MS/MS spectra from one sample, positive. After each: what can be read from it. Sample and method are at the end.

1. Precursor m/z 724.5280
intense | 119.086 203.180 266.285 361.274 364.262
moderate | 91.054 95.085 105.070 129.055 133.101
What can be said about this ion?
Composition C41H75NO7P+; not identified further. Retention 1216 s.
Assigned peaks: 364.262 = C18H39NO4P+; 361.274 = C23H37O3+; 266.285 = C18H36N+; 203.180 = C15H23+; 133.101 = C10H13+; 129.055 = C6H9O3+; 119.086 = C9H11+; 105.070 = C8H9+; 95.085 = C7H11+; 91.054 = C7H7+

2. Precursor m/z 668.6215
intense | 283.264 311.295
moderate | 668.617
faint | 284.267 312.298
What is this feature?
Best ion formula, uncertain: C41H82NO5+. Retention 1427 s.
Assigned peaks: 668.617 = precursor; 311.295 = C20H39O2+; 283.264 = C18H35O2+

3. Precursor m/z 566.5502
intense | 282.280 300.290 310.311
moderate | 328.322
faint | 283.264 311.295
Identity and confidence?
Ion C36H72NO3+, likely [M+H]+ of C36H71NO3; structure open. Retention 1412 s.
Assigned peaks: 328.322 = C20H42NO2+; 310.311 = C20H40NO+; 300.290 = C18H38NO2+; 283.264 = C18H35O2+; 282.280 = C18H36NO+
Possible structures for C36H71NO3 [M+H]+ (probability): N-hexadecanoyl-N-(2-hydroxyethyl)octadecanamide, CCCCCCCCCCCCCCCCCC(=O)N(CCO)C(=O)CCCCCCCCCCCCCCC: 0.06; CCCCCCCCCCCCCCCCCC(=O)NCCOC(=O)CCCCCCCCCCCCCCC (in silico): 0.03; CCCCCCCCCCCCCCCCCC(=O)OCCNC(=O)CCCCCCCCCCCCCCC (in silico): 0.03; other: 0.88

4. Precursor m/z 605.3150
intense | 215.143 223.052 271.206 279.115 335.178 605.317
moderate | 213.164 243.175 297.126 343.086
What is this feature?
[M+H]+, C33H50O6P2, CC(C)(C)c1ccc(OP2OCC3(CO2)COP(Oc2ccc(C(C)(C)C)cc2C(C)(C)C)OC3)c(C(C)(C)C)c1, Bis (2,4-di-tert-butylphenyl) pentaerythritol diphosphite [level 2]. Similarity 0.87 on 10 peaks. Retention 1235 s.
Assigned peaks: 605.317 = precursor; 335.178 = C19H28O3P+; 279.115 = C15H20O3P+; 271.206 = C19H27O+; 243.175 = C17H23O+; 223.052 = C11H12O3P+; 215.143 = C15H19O+; 213.164 = C16H21+

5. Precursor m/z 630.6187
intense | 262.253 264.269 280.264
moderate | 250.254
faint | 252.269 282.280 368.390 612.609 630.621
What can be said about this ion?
Composition C42H80NO2+; not identified further. Retention 1478 s.
Assigned peaks: 630.621 = precursor; 280.264 = C18H34NO+; 264.269 = C18H34N+; 262.253 = C18H32N+; 250.254 = C17H32N+

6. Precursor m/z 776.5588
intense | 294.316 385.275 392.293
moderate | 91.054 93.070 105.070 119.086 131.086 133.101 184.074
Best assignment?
Composition C45H79NO7P+; not identified further. Class: Glycerophospholipids. Retention 1294 s.
Assigned peaks: 392.293 = C20H43NO4P+; 385.275 = C25H37O3+; 294.316 = C20H40N+; 184.074 = C5H15NO4P+; 133.101 = C10H13+; 131.086 = C10H11+; 119.086 = C9H11+; 105.070 = C8H9+; 93.070 = C7H9+; 91.054 = C7H7+

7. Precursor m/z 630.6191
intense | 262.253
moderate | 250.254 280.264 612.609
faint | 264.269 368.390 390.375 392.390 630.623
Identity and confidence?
Composition C42H80NO2+; not identified further. Retention 1489 s.
Assigned peaks: 630.623 = precursor; 612.609 = C42H78NO+ (loss of H2O); 280.264 = C18H34NO+; 264.269 = C18H34N+; 262.253 = C18H32N+; 250.254 = C17H32N+

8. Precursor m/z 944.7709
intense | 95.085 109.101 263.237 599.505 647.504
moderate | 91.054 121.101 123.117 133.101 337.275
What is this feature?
triacylglycerol; TG 58:10; C61H98O6; [M+NH4]+. Retention 1592 s.
Assigned peaks: 647.504 = C43H67O4+; 599.505 = C39H67O4+; 337.275 = C21H37O3+; 263.237 = C18H31O+; 133.101 = C10H13+; 123.117 = C9H15+; 121.101 = C9H13+; 109.101 = C8H13+; 95.085 = C7H11+; 91.054 = C7H7+

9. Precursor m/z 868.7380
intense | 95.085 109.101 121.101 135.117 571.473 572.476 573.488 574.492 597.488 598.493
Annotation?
triacylglycerol; TG 52:6; C55H94O6; [M+NH4]+. Sum composition; the individual chains are not resolved. Retention 1583 s.
Assigned peaks: 597.488 = C39H65O4+; 573.488 = C37H65O4+; 571.473 = C37H63O4+; 135.117 = C10H15+; 121.101 = C9H13+; 109.101 = C8H13+; 95.085 = C7H11+

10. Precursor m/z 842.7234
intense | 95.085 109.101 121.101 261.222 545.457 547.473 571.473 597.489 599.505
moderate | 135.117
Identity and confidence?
triacylglycerol; TG 50:5; C53H92O6; [M+NH4]+. Sum composition; the individual chains are not resolved. Retention 1582 s.
Assigned peaks: 599.505 = C39H67O4+; 597.489 = C39H65O4+; 571.473 = C37H63O4+; 547.473 = C35H63O4+; 545.457 = C35H61O4+; 261.222 = C18H29O+; 135.117 = C10H15+; 121.101 = C9H13+; 109.101 = C8H13+; 95.085 = C7H11+

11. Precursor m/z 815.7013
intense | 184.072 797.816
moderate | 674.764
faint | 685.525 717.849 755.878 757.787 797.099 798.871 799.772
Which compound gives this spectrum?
Lipid: SM 42:1;O2 (C47H95N2O6P, [M+H]+). Retention 1498 s.

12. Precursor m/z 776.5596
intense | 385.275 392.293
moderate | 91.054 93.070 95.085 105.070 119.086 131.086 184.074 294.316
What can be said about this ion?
Composition C45H79NO7P+; not identified further. Class: Glycerophospholipids. Retention 1302 s.
Assigned peaks: 392.293 = C20H43NO4P+; 385.275 = C25H37O3+; 294.316 = C20H40N+; 184.074 = C5H15NO4P+; 131.086 = C10H11+; 119.086 = C9H11+; 105.070 = C8H9+; 95.085 = C7H11+; 93.070 = C7H9+; 91.054 = C7H7+

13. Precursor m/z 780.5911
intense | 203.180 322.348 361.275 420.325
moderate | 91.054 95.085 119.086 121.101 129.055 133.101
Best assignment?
Composition C45H83NO7P+; not identified further. Retention 1389 s.
Assigned peaks: 361.275 = C23H37O3+; 322.348 = C22H44N+; 203.180 = C15H23+; 133.101 = C10H13+; 129.055 = C6H9O3+; 121.101 = C9H13+; 119.086 = C9H11+; 95.085 = C7H11+; 91.054 = C7H7+

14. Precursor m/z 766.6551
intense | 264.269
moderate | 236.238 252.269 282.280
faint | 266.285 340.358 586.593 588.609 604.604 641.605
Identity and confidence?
Ion C46H88NO7+, likely [M+H-H2O]+ of C46H89NO8; structure open. Retention 1417 s.
Assigned peaks: 588.609 = C40H78NO+; 282.280 = C18H36NO+; 264.269 = C18H34N+; 252.269 = C17H34N+; 236.238 = C16H30N+

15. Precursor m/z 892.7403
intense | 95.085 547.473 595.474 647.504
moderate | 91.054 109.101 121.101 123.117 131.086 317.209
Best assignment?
Lipid: TG 54:8 (C57H94O6, [M+NH4]+). Only the total of carbons and double bonds is known. Retention 1586 s.
Assigned peaks: 647.504 = C43H67O4+; 595.474 = C39H63O4+; 547.473 = C35H63O4+; 131.086 = C10H11+; 123.117 = C9H15+; 121.101 = C9H13+; 109.101 = C8H13+; 95.085 = C7H11+; 91.054 = C7H7+

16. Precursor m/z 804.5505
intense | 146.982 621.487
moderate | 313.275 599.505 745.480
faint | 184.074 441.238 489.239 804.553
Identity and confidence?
Ion C44H80NNaO8P+, likely [M+Na]+ of C44H80NO8P; structure open. Retention 1136 s.
Assigned peaks: 804.553 = precursor; 745.480 = C41H71NaO8P+ (loss of C3H9N); 599.505 = C39H67O4+; 489.239 = C25H39NaO6P+; 313.275 = C19H37O3+; 146.982 = C2H5NaO4P+

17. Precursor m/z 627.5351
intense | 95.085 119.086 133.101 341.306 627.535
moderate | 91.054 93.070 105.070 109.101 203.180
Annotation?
Composition C41H71O4+; not identified further. Class: Glycerolipids. Retention 1031 s.
Assigned peaks: 627.535 = precursor; 341.306 = C21H41O3+; 203.180 = C15H23+; 133.101 = C10H13+; 119.086 = C9H11+; 109.101 = C8H13+; 105.070 = C8H9+; 95.085 = C7H11+; 93.070 = C7H9+; 91.054 = C7H7+

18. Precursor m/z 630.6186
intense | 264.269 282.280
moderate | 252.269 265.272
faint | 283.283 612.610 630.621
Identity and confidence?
Fragments are those of a ceramide. Mass fits Cer 18:1;O2/24:1, C42H81NO3, as [M+H-H2O]+. Double-bond positions are not determined. Retention 1467 s.
Assigned peaks: 630.621 = precursor; 282.280 = C18H36NO+; 264.269 = C18H34N+; 252.269 = C17H34N+

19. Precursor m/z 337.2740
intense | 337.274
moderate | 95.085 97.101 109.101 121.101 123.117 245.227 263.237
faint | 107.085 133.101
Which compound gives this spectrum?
Composition C21H37O3+; not identified further. Retention 1356 s.
Assigned peaks: 337.274 = precursor; 263.237 = C18H31O+ (loss of C3H6O2); 245.227 = C18H29+ (loss of C3H8O3); 133.101 = C10H13+; 123.117 = C9H15+; 121.101 = C9H13+; 109.101 = C8H13+; 107.085 = C8H11+; 97.101 = C7H13+; 95.085 = C7H11+

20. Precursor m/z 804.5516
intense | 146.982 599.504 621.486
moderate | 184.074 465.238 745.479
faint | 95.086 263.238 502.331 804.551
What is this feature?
Ion C44H80NNaO8P+, likely [M+Na]+ of C44H80NO8P; structure open. Class: Glycerophospholipids. Retention 1070 s.
Assigned peaks: 804.551 = precursor; 745.479 = C41H71NaO8P+ (loss of C3H9N); 599.504 = C39H67O4+; 465.238 = C23H39NaO6P+; 146.982 = C2H5NaO4P+

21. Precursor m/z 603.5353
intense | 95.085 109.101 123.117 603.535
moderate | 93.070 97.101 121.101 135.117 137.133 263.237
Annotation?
Ion C39H71O4+, likely [M+H-H2O]+ of C39H72O5; structure open. Retention 1035 s.
Assigned peaks: 603.535 = precursor; 263.237 = C18H31O+; 137.133 = C10H17+; 135.117 = C10H15+; 123.117 = C9H15+; 121.101 = C9H13+; 109.101 = C8H13+; 97.101 = C7H13+; 95.085 = C7H11+; 93.070 = C7H9+

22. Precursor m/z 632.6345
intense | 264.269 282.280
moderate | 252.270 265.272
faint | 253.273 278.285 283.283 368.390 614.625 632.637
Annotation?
Fragments are those of a ceramide. Mass fits Cer 18:1;O2/24:0, C42H83NO3, as [M+H-H2O]+. Double-bond positions are not determined. Retention 1518 s.
Assigned peaks: 632.637 = precursor; 282.280 = C18H36NO+; 264.269 = C18H34N+; 252.270 = C17H34N+

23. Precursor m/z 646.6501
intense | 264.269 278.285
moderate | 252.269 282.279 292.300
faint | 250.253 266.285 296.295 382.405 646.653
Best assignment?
Level 3: Cer 18:1;O2/25:0 | C43H85NO3 | [M+H-H2O]+. Retention 1543 s.
Assigned peaks: 646.653 = precursor; 292.300 = C20H38N+; 282.279 = C18H36NO+; 278.285 = C19H36N+; 264.269 = C18H34N+; 252.269 = C17H34N+

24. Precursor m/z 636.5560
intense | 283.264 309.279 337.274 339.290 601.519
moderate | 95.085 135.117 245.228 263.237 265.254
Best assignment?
Fragments are those of a diacylglycerol. Mass fits DG 18:1_18:2, C39H70O5, as [M+NH4]+. Retention 1351 s.
Assigned peaks: 601.519 = C39H69O4+ (loss of H2O + NH3); 339.290 = C21H39O3+; 337.274 = C21H37O3+; 309.279 = C20H37O2+; 283.264 = C18H35O2+; 265.254 = C18H33O+; 263.237 = C18H31O+; 135.117 = C10H15+; 95.085 = C7H11+

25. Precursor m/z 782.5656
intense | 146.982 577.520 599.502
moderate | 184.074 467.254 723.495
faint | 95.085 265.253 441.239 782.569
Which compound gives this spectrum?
Lipid PC 34:1 (C42H82NO8P, [M+Na]+); chains and positions are not fixed. Retention 1230 s.
Assigned peaks: 782.569 = precursor; 723.495 = C39H73NaO8P+ (loss of C3H9N); 577.520 = C37H69O4+; 467.254 = C23H41NaO6P+; 146.982 = C2H5NaO4P+

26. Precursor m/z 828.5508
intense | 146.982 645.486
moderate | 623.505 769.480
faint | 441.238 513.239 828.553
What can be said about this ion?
Ion C46H80NNaO8P+, likely [M+Na]+ of C46H80NO8P; structure open. Retention 1105 s.
Assigned peaks: 828.553 = precursor; 769.480 = C43H71NaO8P+ (loss of C3H9N); 623.505 = C41H67O4+; 146.982 = C2H5NaO4P+

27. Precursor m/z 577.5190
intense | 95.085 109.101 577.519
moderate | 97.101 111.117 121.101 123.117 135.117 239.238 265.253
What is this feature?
Composition C37H69O4+; not identified further. Retention 1013 s.
Assigned peaks: 577.519 = precursor; 265.253 = C18H33O+; 239.238 = C16H31O+; 135.117 = C10H15+; 123.117 = C9H15+; 121.101 = C9H13+; 111.117 = C8H15+; 109.101 = C8H13+; 97.101 = C7H13+; 95.085 = C7H11+

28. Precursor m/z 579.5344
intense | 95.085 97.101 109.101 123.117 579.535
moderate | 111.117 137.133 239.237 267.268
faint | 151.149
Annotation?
Composition C37H71O4+; not identified further. Retention 1463 s.
Assigned peaks: 579.535 = precursor; 267.268 = C18H35O+; 239.237 = C16H31O+; 151.149 = C11H19+; 137.133 = C10H17+; 123.117 = C9H15+; 111.117 = C8H15+; 109.101 = C8H13+; 97.101 = C7H13+; 95.085 = C7H11+

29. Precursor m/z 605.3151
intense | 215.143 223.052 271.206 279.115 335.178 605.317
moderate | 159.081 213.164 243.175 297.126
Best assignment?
C33H50O6P2, seen as [M+H]+. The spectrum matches Bis (2,4-di-tert-butylphenyl) pentaerythritol diphosphite, CC(C)(C)c1ccc(OP2OCC3(CO2)COP(Oc2ccc(C(C)(C)C)cc2C(C)(C)C)OC3)c(C(C)(C)C)c1 (MSI level 2). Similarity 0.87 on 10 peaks. Retention 1226 s.
Assigned peaks: 605.317 = precursor; 335.178 = C19H28O3P+; 279.115 = C15H20O3P+; 271.206 = C19H27O+; 243.175 = C17H23O+; 223.052 = C11H12O3P+; 215.143 = C15H19O+; 213.164 = C16H21+; 159.081 = C11H11O+

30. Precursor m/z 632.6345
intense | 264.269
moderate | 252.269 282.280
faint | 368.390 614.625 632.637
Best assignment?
Fragments are those of a ceramide. Mass fits Cer 18:1;O2/24:0, C42H83NO3, as [M+H-H2O]+. Retention 1527 s.
Assigned peaks: 632.637 = precursor; 282.280 = C18H36NO+; 264.269 = C18H34N+; 252.269 = C17H34N+

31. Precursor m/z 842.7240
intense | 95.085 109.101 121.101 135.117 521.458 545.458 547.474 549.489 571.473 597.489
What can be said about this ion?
Level 3: TG 50:5 | C53H92O6 | [M+NH4]+. Retention 1593 s.
Assigned peaks: 597.489 = C39H65O4+; 571.473 = C37H63O4+; 549.489 = C35H65O4+; 547.474 = C35H63O4+; 545.458 = C35H61O4+; 521.458 = C33H61O4+; 135.117 = C10H15+; 121.101 = C9H13+; 109.101 = C8H13+; 95.085 = C7H11+

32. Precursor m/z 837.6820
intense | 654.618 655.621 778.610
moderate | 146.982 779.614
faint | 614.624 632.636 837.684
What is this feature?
Ion C47H95N2NaO6P+, likely [M+Na]+ of C47H95N2O6P; structure open. Class: Sphingolipids. Retention 1453 s.
Assigned peaks: 837.684 = precursor; 778.610 = C44H86NNaO6P+ (loss of C3H9N); 146.982 = C2H5NaO4P+

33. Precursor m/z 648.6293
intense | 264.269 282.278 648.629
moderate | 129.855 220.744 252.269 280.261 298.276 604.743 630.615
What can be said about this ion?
Fragments are those of a ceramide. Mass fits Cer 18:1;O2/24:1, C42H81NO3, as [M+H]+. Double-bond positions are not determined. Retention 1472 s.
Assigned peaks: 648.629 = precursor; 282.278 = C18H36NO+; 264.269 = C18H34N+; 252.269 = C17H34N+

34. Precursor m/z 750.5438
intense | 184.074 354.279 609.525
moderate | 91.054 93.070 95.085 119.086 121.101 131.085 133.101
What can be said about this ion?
Composition C43H77NO7P+; not identified further. Retention 1208 s.
Assigned peaks: 609.525 = C41H69O3+; 354.279 = C24H36NO+; 184.074 = C5H15NO4P+; 133.101 = C10H13+; 131.085 = C10H11+; 121.101 = C9H13+; 119.086 = C9H11+; 95.085 = C7H11+; 93.070 = C7H9+; 91.054 = C7H7+

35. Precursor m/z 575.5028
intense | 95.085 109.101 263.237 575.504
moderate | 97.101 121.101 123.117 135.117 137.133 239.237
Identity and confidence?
Composition C37H67O4+; not identified further. Class: Glycerolipids. Retention 1348 s.
Assigned peaks: 575.504 = precursor; 263.237 = C18H31O+; 239.237 = C16H31O+; 137.133 = C10H17+; 135.117 = C10H15+; 123.117 = C9H15+; 121.101 = C9H13+; 109.101 = C8H13+; 97.101 = C7H13+; 95.085 = C7H11+

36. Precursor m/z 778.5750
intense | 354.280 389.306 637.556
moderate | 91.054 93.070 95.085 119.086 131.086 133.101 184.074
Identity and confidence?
Composition C45H81NO7P+; not identified further. Retention 1310 s.
Assigned peaks: 637.556 = C43H73O3+; 389.306 = C25H41O3+; 354.280 = C24H36NO+; 184.074 = C5H15NO4P+; 133.101 = C10H13+; 131.086 = C10H11+; 119.086 = C9H11+; 95.085 = C7H11+; 93.070 = C7H9+; 91.054 = C7H7+

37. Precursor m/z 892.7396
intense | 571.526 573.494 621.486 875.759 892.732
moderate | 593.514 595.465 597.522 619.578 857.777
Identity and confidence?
triacylglycerol; TG 54:8; C57H94O6; [M+NH4]+. Only the total of carbons and double bonds is known. Retention 1578 s.
Assigned peaks: 892.732 = precursor; 621.486 = C41H65O4+; 593.514 = C37H69O5+; 571.526 = C42H67+

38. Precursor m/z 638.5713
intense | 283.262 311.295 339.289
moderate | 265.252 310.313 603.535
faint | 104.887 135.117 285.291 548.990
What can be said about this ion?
diacylglycerol; DG 18:1_18:1; C39H72O5; [M+NH4]+. Retention 1406 s.
Assigned peaks: 603.535 = C39H71O4+ (loss of H2O + NH3); 339.289 = C21H39O3+; 311.295 = C20H39O2+; 283.262 = C18H35O2+; 265.252 = C18H33O+; 135.117 = C10H15+

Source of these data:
Organism or sample type: Homo sapiens
Mass spectrometer: LTQ Velos ETD
Study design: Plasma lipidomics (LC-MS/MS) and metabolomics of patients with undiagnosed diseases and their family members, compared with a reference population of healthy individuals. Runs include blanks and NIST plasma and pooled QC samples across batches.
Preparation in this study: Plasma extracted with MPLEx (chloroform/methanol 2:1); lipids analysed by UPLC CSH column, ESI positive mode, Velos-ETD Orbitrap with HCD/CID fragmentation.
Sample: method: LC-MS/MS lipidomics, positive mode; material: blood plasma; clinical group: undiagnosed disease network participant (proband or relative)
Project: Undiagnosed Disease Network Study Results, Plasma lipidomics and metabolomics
